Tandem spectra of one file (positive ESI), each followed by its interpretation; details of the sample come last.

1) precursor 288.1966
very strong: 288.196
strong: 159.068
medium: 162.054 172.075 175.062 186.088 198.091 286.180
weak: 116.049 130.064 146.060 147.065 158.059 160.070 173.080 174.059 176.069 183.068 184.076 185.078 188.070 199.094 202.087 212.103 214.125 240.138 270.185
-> The ion is C18H26NO2+. Observed at 4.5 min.
Assigned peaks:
146.060: C9H8NO+ loss of C9H18O
158.059: C10H8NO+ loss of C8H18O
162.054: C9H8NO2+ loss of C9H18
172.075: C11H10NO+ loss of C7H16O
176.069: C10H10NO2+ loss of C8H16
188.070: C11H10NO2+ loss of C7H16
240.138: C16H18NO+ loss of C2H8O
270.185: C18H24NO+ loss of H2O
288.196: precursor

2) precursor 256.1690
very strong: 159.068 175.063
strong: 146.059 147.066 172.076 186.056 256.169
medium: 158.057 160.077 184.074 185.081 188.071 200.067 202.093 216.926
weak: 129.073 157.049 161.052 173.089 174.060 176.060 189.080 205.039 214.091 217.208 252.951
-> The ion is C17H22NO+. Possibly formed in the source. Observed at 4.2 min.
Assigned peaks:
146.059: C9H8NO+ loss of C8H14
160.077: C10H10NO+ loss of C7H12
172.076: C11H10NO+ loss of C6H12
184.074: C12H10NO+ loss of C5H12
256.169: precursor

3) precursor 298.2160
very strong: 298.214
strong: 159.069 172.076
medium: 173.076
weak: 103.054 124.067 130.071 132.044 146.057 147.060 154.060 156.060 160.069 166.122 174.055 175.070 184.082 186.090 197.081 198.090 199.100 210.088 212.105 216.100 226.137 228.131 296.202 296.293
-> Ion C20H28NO+, likely [M+H]+ of C20H27NO; structure open. Class: Quinolines and derivatives. Observed at 4.5 min.
Chance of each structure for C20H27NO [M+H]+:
2-[(Z)-undec-4-enyl]-1H-quinolin-4-one, CCCCCCC=CCCCc1cc(=O)c2ccccc2[nH]1 16%
3-ethyl-2-non-1-enyl-1H-quinolin-4-one, CCCCCCCC=Cc1[nH]c2ccccc2c(=O)c1CC 3%
other 81%
Assigned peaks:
103.054: C8H7+ loss of C12H21NO
132.044: C8H6NO+ loss of C12H22
166.122: C10H16NO+ loss of C10H12
172.076: C11H10NO+ loss of C9H18
186.090: C12H12NO+ loss of C8H16
198.090: C13H12NO+ loss of C7H16
212.105: C14H14NO+ loss of C6H14
298.214: precursor

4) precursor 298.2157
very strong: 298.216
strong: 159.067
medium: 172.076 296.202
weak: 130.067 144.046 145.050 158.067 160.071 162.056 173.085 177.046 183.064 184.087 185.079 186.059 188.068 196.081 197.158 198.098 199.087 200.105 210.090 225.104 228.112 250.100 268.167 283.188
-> Ion C20H28NO+, likely [M+H]+ of C20H27NO; structure open. Class: Quinolines and derivatives. Observed at 4.4 min.
Chance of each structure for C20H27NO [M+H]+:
2-[(Z)-dec-5-enyl]-1-methylquinolin-4-one, CCCCC=CCCCCc1cc(=O)c2ccccc2n1C 10%
2-undec-3-enyl-1H-quinolin-4-one, CCCCCCCC=CCCc1cc(=O)c2ccccc2[nH]1 9%
2-[(Z)-undec-4-enyl]-1H-quinolin-4-one, CCCCCCC=CCCCc1cc(=O)c2ccccc2[nH]1 6%
other 75%
Assigned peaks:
130.067: C9H8N+ loss of C11H20O
172.076: C11H10NO+ loss of C9H18
200.105: C13H14NO+ loss of C7H14
268.167: C18H22NO+ loss of C2H6
298.216: precursor

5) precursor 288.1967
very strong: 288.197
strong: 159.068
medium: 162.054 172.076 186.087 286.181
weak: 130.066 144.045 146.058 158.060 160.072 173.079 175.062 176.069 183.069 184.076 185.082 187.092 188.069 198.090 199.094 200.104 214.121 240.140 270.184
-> The ion is C18H26NO2+. Class: Quinolines and derivatives. Observed at 4.4 min.
Assigned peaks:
130.066: C9H8N+ loss of C9H18O2
158.060: C10H8NO+ loss of C8H18O
162.054: C9H8NO2+ loss of C9H18
172.076: C11H10NO+ loss of C7H16O
176.069: C10H10NO2+ loss of C8H16
188.069: C11H10NO2+ loss of C7H16
214.121: C14H16NO+ loss of C4H10O
270.184: C18H24NO+ loss of H2O
288.197: precursor

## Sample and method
Sample origin: Pseudomonas aeruginosa
MS platform: microTOF LC
Preparation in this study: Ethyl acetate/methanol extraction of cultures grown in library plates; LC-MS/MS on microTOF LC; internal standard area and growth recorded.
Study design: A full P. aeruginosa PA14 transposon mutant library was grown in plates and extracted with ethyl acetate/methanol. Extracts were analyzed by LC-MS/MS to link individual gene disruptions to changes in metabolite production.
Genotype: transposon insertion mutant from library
Extract: ethyl acetate/methanol
Strain: PA14
Dataset: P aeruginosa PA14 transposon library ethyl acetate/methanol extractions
Tags: proteomics
